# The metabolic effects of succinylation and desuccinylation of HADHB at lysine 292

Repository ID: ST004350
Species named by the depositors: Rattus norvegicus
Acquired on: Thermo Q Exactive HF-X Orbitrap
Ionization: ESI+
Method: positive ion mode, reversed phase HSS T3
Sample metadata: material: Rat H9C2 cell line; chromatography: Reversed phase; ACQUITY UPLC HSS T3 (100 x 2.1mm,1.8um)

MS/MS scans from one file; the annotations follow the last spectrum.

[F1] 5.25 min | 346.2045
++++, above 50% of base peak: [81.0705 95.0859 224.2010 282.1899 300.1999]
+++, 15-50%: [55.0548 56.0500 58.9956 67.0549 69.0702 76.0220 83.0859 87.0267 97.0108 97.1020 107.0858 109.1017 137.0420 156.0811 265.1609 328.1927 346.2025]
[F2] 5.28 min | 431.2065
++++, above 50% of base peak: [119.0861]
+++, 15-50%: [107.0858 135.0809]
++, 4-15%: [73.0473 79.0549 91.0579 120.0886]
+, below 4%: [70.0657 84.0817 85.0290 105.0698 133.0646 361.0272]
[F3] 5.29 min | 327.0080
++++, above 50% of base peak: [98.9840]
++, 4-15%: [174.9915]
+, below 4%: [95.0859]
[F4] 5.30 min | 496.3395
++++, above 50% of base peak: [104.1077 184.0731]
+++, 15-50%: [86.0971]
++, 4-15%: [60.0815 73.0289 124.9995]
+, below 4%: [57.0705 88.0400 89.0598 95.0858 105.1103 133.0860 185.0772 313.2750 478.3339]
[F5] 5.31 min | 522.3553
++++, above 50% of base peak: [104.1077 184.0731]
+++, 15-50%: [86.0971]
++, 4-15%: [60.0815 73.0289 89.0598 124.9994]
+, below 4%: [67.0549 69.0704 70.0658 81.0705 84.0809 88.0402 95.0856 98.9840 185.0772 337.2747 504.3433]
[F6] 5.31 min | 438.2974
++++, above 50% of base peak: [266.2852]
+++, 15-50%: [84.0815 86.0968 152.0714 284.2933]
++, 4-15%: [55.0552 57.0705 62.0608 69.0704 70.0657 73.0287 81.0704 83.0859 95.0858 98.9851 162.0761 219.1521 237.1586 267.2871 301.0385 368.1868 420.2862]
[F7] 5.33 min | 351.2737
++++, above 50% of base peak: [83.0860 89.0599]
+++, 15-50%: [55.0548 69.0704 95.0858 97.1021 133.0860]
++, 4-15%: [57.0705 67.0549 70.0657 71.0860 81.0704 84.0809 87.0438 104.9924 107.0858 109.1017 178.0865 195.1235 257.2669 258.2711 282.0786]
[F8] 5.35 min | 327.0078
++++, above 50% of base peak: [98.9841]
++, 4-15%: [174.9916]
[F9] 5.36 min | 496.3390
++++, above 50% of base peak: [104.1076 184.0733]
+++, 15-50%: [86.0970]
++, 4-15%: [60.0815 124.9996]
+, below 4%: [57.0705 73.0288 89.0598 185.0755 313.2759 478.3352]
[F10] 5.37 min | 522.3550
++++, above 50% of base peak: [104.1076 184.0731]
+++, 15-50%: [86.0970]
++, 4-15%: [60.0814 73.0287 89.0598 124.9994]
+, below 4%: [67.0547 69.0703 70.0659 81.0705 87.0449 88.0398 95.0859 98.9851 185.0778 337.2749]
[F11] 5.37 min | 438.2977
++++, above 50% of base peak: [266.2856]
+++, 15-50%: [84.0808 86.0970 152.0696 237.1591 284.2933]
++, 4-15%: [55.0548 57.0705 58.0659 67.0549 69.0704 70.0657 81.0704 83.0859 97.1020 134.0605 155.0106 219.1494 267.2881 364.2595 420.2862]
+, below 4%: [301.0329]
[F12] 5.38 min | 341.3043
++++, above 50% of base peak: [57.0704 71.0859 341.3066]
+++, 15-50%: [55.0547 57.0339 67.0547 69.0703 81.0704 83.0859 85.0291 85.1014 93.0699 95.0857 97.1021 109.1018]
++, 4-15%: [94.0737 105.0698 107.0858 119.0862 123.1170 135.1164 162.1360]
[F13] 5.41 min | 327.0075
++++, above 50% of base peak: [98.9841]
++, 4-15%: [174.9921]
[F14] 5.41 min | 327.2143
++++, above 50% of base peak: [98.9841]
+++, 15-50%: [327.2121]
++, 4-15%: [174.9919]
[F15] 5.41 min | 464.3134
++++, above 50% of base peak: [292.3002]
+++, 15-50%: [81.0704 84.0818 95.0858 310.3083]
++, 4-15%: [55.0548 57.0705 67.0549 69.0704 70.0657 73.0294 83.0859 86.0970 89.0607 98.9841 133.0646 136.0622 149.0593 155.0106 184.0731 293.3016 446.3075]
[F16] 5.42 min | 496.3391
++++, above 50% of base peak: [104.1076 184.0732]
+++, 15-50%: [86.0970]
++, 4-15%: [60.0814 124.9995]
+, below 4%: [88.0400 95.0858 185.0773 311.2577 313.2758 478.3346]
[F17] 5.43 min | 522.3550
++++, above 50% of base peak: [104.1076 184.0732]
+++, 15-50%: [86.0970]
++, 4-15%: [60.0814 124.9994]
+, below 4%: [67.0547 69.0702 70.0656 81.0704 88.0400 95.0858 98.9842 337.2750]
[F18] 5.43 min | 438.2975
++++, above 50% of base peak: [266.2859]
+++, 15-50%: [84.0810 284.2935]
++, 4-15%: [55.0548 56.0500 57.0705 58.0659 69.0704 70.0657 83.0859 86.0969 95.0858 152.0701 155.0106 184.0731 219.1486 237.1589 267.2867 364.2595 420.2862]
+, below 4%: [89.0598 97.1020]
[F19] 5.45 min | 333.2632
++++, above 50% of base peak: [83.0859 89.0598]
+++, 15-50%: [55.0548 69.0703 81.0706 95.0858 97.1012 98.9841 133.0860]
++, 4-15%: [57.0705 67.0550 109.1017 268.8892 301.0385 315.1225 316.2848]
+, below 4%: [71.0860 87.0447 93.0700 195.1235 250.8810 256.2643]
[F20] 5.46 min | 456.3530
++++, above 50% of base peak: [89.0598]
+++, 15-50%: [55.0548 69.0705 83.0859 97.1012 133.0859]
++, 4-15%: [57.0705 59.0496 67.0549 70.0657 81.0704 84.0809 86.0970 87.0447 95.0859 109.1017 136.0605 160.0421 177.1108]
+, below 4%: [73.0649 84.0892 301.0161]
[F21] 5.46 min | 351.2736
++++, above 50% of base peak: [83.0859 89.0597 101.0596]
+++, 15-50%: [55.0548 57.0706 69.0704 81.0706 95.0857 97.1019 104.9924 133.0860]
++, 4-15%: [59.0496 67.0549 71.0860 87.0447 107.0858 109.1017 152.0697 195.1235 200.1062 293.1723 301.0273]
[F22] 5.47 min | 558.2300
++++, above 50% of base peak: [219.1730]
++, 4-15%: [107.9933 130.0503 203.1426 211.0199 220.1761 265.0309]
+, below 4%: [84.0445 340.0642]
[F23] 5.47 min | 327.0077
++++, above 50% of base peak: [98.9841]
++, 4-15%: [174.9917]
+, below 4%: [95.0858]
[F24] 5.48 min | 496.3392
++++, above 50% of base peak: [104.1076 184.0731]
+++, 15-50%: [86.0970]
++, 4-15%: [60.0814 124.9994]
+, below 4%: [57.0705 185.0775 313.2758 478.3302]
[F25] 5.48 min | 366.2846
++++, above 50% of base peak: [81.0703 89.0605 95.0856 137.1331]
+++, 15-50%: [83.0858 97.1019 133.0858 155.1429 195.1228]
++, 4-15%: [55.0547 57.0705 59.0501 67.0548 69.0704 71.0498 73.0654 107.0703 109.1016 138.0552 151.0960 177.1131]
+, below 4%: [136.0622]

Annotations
F1 (346.2045): C17H32NO4S+; most likely C17H31NO4S as [M+H]+. No structure assigned. Class: Carboxylic acids and derivatives.
Peak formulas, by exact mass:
  55.0548 C4H7+
  56.0500 C3H6N+
  58.9956 C2H3S+
  67.0549 C5H7+
  69.0702 C5H9+
  76.0220 C2H6NS+
  81.0705 C6H9+
  83.0859 C6H11+
  87.0267 C4H7S+
  95.0859 C7H11+
  97.0108 C5H5S+
  97.1020 C7H13+
  107.0858 C8H11+
  109.1017 C8H13+
  137.0420 C8H9S+
  156.0811 C11H10N+
  224.2010 C14H26NO+
  282.1899 C16H28NOS+ loss of CH2O2 + H2O
  300.1999 C16H30NO2S+ loss of CH2O2
  346.2025 precursor
Possible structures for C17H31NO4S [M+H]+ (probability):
  0.12 O=C(O)CCCCCCCCCCCCC1NC(C(=O)O)CS1 (in silico)
  0.88 not listed
F2 (431.2065): Ion formula C24H31O7+; adduct and structure open. (p = 0.98).
Peak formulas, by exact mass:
  79.0549 C6H7+
  107.0858 C8H11+
  119.0861 C9H11+
  135.0809 C9H11O+
F3 (327.0080): Ion formula C9H19Cl3O4P+; adduct and structure open. Class: Organic phosphoric acids and derivatives. (p = 0.98).
Possible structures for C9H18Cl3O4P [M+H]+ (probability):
  0.28 Tris(1-chloro-2-propyl)phosphate, CC(CCl)OP(=O)(OC(C)CCl)OC(C)CCl
  0.05 bis(1-chloropropan-2-yl) 2-chloropropyl phosphate, CC(Cl)COP(=O)(OC(C)CCl)OC(C)CCl
  0.04 Tris(2-chloropropyl) phosphate, CC(Cl)COP(=O)(OCC(C)Cl)OCC(C)Cl
  0.63 not listed
F4 (496.3395): Lipid: LPC 16:0 (C24H50NO7P, [M+H]+).
Peak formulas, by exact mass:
  60.0815 C3H10N+
  73.0289 C3H5O2+
  86.0971 C5H12N+
  104.1077 C5H14NO+
  124.9995 C2H6O4P+
  184.0731 C5H15NO4P+
F5 (522.3553): [M+H]+ of LPC 18:1, C26H52NO7P (rule-based lipid annotation).
Peak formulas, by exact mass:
  60.0815 C3H10N+
  73.0289 C3H5O2+
  86.0971 C5H12N+
  104.1077 C5H14NO+
  124.9994 C2H6O4P+
  184.0731 C5H15NO4P+
F6 (438.2974): C21H45NO6P+; most likely C21H44NO6P as [M+H]+. No structure assigned. Class: Glycerophospholipids. (p = 0.92).
Peak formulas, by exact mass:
  55.0552 C4H7+
  57.0705 C4H9+
  62.0608 C2H8NO+
  69.0704 C5H9+
  70.0657 C4H8N+
  73.0287 C3H5O2+
  81.0704 C6H9+
  83.0859 C6H11+
  84.0815 C5H10N+
  86.0968 C5H12N+
  95.0858 C7H11+
  98.9851 H4O4P+
  152.0714 C8H10NO2+
  266.2852 C18H36N+
Possible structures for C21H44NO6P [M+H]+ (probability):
  0.06 CCCCCCCCCCCCCCC=CNCCOP(=O)(O)OCC(O)CO (in silico)
  0.05 CCCCCCCCCCCCCCC=COCC(CO)OP(=O)(O)OCCN
  0.89 not listed
F7 (351.2737): C18H39O6+; most likely C18H38O6 as [M+H]+. No structure assigned. Class: Organooxygen compounds. (p = 0.96).
Peak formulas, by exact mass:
  55.0548 C4H7+
  57.0705 C4H9+
  67.0549 C5H7+
  69.0704 C5H9+
  71.0860 C5H11+
  81.0704 C6H9+
  83.0860 C6H11+
  87.0438 C4H7O2+
  89.0599 C4H9O2+
  95.0858 C7H11+
  97.1021 C7H13+
  107.0858 C8H11+
  109.1017 C8H13+
  133.0860 C6H13O3+
  195.1235 C8H19O5+
Possible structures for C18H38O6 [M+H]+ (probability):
  0.16 OCCCCCCCCCCOCCOCCOCCOCCO (in silico)
  0.03 1-[2-[2-[2-(2-hydroxyethoxy)ethoxy]ethoxy]ethoxy]decan-2-ol, CCCCCCCCC(O)COCCOCCOCCOCCO
  0.81 not listed
F8 (327.0078): Ion formula C9H19Cl3O4P+; adduct and structure open. Class: Organic phosphoric acids and derivatives. (p = 0.98).
Possible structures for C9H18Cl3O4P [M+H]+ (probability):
  0.28 Tris(1-chloro-2-propyl)phosphate, CC(CCl)OP(=O)(OC(C)CCl)OC(C)CCl
  0.05 bis(1-chloropropan-2-yl) 2-chloropropyl phosphate, CC(Cl)COP(=O)(OC(C)CCl)OC(C)CCl
  0.04 Tris(2-chloropropyl) phosphate, CC(Cl)COP(=O)(OCC(C)Cl)OCC(C)Cl
  0.63 not listed
F9 (496.3390): [M+H]+ of LPC 16:0, C24H50NO7P (rule-based lipid annotation).
Peak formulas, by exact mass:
  60.0815 C3H10N+
  86.0970 C5H12N+
  104.1076 C5H14NO+
  124.9996 C2H6O4P+
  184.0733 C5H15NO4P+
F10 (522.3550): Level 3: LPC 18:1 | C26H52NO7P | [M+H]+.
Peak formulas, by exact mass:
  60.0814 C3H10N+
  73.0287 C3H5O2+
  86.0970 C5H12N+
  104.1076 C5H14NO+
  124.9994 C2H6O4P+
  184.0731 C5H15NO4P+
F11 (438.2977): C21H45NO6P+; most likely C21H44NO6P as [M+H]+. No structure assigned. Class: Glycerophospholipids.
Peak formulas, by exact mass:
  55.0548 C4H7+
  57.0705 C4H9+
  58.0659 C3H8N+
  67.0549 C5H7+
  69.0704 C5H9+
  70.0657 C4H8N+
  81.0704 C6H9+
  83.0859 C6H11+
  84.0808 C5H10N+
  86.0970 C5H12N+
  97.1020 C7H13+
  134.0605 C8H8NO+
  155.0106 C3H8O5P+
  266.2856 C18H36N+
Possible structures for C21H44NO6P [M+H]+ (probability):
  0.06 CCCCCCCCCCCCCCC=CNCCOP(=O)(O)OCC(O)CO (in silico)
  0.05 CCCCCCCCCCCCCCC=COCC(CO)OP(=O)(O)OCCN
  0.89 not listed
F12 (341.3043): Ion formula C21H41O3+; adduct and structure open. Class: Glycerolipids.
Peak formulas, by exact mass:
  55.0547 C4H7+
  57.0339 C3H5O+
  57.0704 C4H9+
  67.0547 C5H7+
  69.0703 C5H9+
  71.0859 C5H11+
  81.0704 C6H9+
  83.0859 C6H11+
  85.0291 C4H5O2+
  85.1014 C6H13+
  93.0699 C7H9+
  95.0857 C7H11+
  97.1021 C7H13+
  105.0698 C8H9+
  107.0858 C8H11+
  109.1018 C8H13+
  119.0862 C9H11+
  123.1170 C9H15+
  135.1164 C10H15+
  341.3066 precursor
F13 (327.0075): Ion formula C9H19Cl3O4P+; adduct and structure open. Class: Organic phosphoric acids and derivatives. (p = 0.98).
Possible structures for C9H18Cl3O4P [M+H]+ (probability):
  0.28 Tris(1-chloro-2-propyl)phosphate, CC(CCl)OP(=O)(OC(C)CCl)OC(C)CCl
  0.05 bis(1-chloropropan-2-yl) 2-chloropropyl phosphate, CC(Cl)COP(=O)(OC(C)CCl)OC(C)CCl
  0.04 Tris(2-chloropropyl) phosphate, CC(Cl)COP(=O)(OCC(C)Cl)OCC(C)Cl
  0.63 not listed
F14 (327.2143): C16H32NaO5+; most likely C16H32O5 as [M+Na]+. No structure assigned. This ion alone may not settle the call.
F15 (464.3134): Lipid LPE O-18:2 (C23H46NO6P, [M+H]+); chains and positions are not fixed.
Peak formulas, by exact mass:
  55.0548 C4H7+
  57.0705 C4H9+
  67.0549 C5H7+
  69.0704 C5H9+
  70.0657 C4H8N+
  73.0294 C3H5O2+
  81.0704 C6H9+
  83.0859 C6H11+
  84.0818 C5H10N+
  86.0970 C5H12N+
  95.0858 C7H11+
  98.9841 H4O4P+
  133.0646 C9H9O+
  155.0106 C3H8O5P+
  184.0731 C5H15NO4P+
  292.3002 C20H38N+
F16 (496.3391): Fragments are those of a lysophosphatidylcholine. Mass fits LPC 16:0, C24H50NO7P, as [M+H]+.
Peak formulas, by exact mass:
  60.0814 C3H10N+
  86.0970 C5H12N+
  104.1076 C5H14NO+
  124.9995 C2H6O4P+
  184.0732 C5H15NO4P+
F17 (522.3550): Fragments are those of a lysophosphatidylcholine. Mass fits LPC 18:1, C26H52NO7P, as [M+H]+.
Peak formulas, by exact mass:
  60.0814 C3H10N+
  86.0970 C5H12N+
  104.1076 C5H14NO+
  124.9994 C2H6O4P+
  184.0732 C5H15NO4P+
F18 (438.2975): C21H45NO6P+; most likely C21H44NO6P as [M+H]+. No structure assigned. Class: Glycerophospholipids. (p = 0.93).
Peak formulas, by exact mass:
  55.0548 C4H7+
  56.0500 C3H6N+
  57.0705 C4H9+
  58.0659 C3H8N+
  69.0704 C5H9+
  70.0657 C4H8N+
  83.0859 C6H11+
  84.0810 C5H10N+
  86.0969 C5H12N+
  95.0858 C7H11+
  155.0106 C3H8O5P+
  184.0731 C5H15NO4P+
  266.2859 C18H36N+
Possible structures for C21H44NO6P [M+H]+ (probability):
  0.06 CCCCCCCCCCCCCCC=CNCCOP(=O)(O)OCC(O)CO (in silico)
  0.05 CCCCCCCCCCCCCCC=COCC(CO)OP(=O)(O)OCCN
  0.89 not listed
F19 (333.2632): C18H37O5+; most likely C18H36O5 as [M+H]+. No structure assigned.
Peak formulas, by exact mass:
  55.0548 C4H7+
  57.0705 C4H9+
  67.0550 C5H7+
  69.0703 C5H9+
  81.0706 C6H9+
  83.0859 C6H11+
  95.0858 C7H11+
  97.1012 C7H13+
  109.1017 C8H13+
Possible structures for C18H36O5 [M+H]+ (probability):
  0.10 C=CCCCCCCCCOCCOCCOCCOCCO (in silico)
  0.90 not listed
F20 (456.3530): C22H50NO8+; most likely C22H46O8 as [M+NH4]+. No structure assigned. Class: Organooxygen compounds. (p = 0.95).
Peak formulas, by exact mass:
  55.0548 C4H7+
  57.0705 C4H9+
  59.0496 C3H7O+
  67.0549 C5H7+
  69.0705 C5H9+
  81.0704 C6H9+
  83.0859 C6H11+
  87.0447 C4H7O2+
  89.0598 C4H9O2+
  95.0859 C7H11+
  97.1012 C7H13+
  109.1017 C8H13+
  133.0859 C6H13O3+
Possible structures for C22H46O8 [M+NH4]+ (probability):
  0.30 CCCCCCCCC(O)COCCOCCOCCOCCOCCOCCO
  0.70 not listed
F21 (351.2736): C18H39O6+; most likely C18H38O6 as [M+H]+. No structure assigned. Class: Organooxygen compounds.
Peak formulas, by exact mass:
  55.0548 C4H7+
  57.0706 C4H9+
  59.0496 C3H7O+
  67.0549 C5H7+
  69.0704 C5H9+
  71.0860 C5H11+
  81.0706 C6H9+
  83.0859 C6H11+
  87.0447 C4H7O2+
  89.0597 C4H9O2+
  95.0857 C7H11+
  97.1019 C7H13+
  101.0596 C5H9O2+
  107.0858 C8H11+
  109.1017 C8H13+
  133.0860 C6H13O3+
  195.1235 C8H19O5+
Possible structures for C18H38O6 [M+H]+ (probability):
  0.16 OCCCCCCCCCCOCCOCCOCCOCCO (in silico)
  0.03 1-[2-[2-[2-(2-hydroxyethoxy)ethoxy]ethoxy]ethoxy]decan-2-ol, CCCCCCCCC(O)COCCOCCOCCOCCO
  0.81 not listed
F22 (558.2300): Ion formula C25H40N3O7S2+; adduct and structure open. Class: Carboxylic acids and derivatives.
Peak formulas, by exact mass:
  130.0503 C5H8NO3+
  219.1730 C13H21N3+•
F23 (327.0077): Ion formula C9H19Cl3O4P+; adduct and structure open. Class: Organic phosphoric acids and derivatives.
Possible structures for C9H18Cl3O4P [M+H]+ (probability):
  0.28 Tris(1-chloro-2-propyl)phosphate, CC(CCl)OP(=O)(OC(C)CCl)OC(C)CCl
  0.05 bis(1-chloropropan-2-yl) 2-chloropropyl phosphate, CC(Cl)COP(=O)(OC(C)CCl)OC(C)CCl
  0.04 Tris(2-chloropropyl) phosphate, CC(Cl)COP(=O)(OCC(C)Cl)OCC(C)Cl
  0.63 not listed
F24 (496.3392): Level 3: LPC 16:0 | C24H50NO7P | [M+H]+.
Peak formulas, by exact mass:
  60.0814 C3H10N+
  86.0970 C5H12N+
  104.1076 C5H14NO+
  124.9994 C2H6O4P+
  184.0731 C5H15NO4P+
F25 (366.2846): C18H40NO6+; most likely C18H36O6 as [M+NH4]+. No structure assigned.
Peak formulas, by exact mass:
  55.0547 C4H7+
  57.0705 C4H9+
  59.0501 C3H7O+
  67.0548 C5H7+
  69.0704 C5H9+
  71.0498 C4H7O+
  73.0654 C4H9O+
  81.0703 C6H9+
  83.0858 C6H11+
  89.0605 C4H9O2+
  95.0856 C7H11+
  97.1019 C7H13+
  107.0703 C4H11O3+
  109.1016 C8H13+
  133.0858 C6H13O3+
  137.1331 C10H17+
  155.1429 C10H19O+
  177.1131 C8H17O4+
  195.1228 C8H19O5+
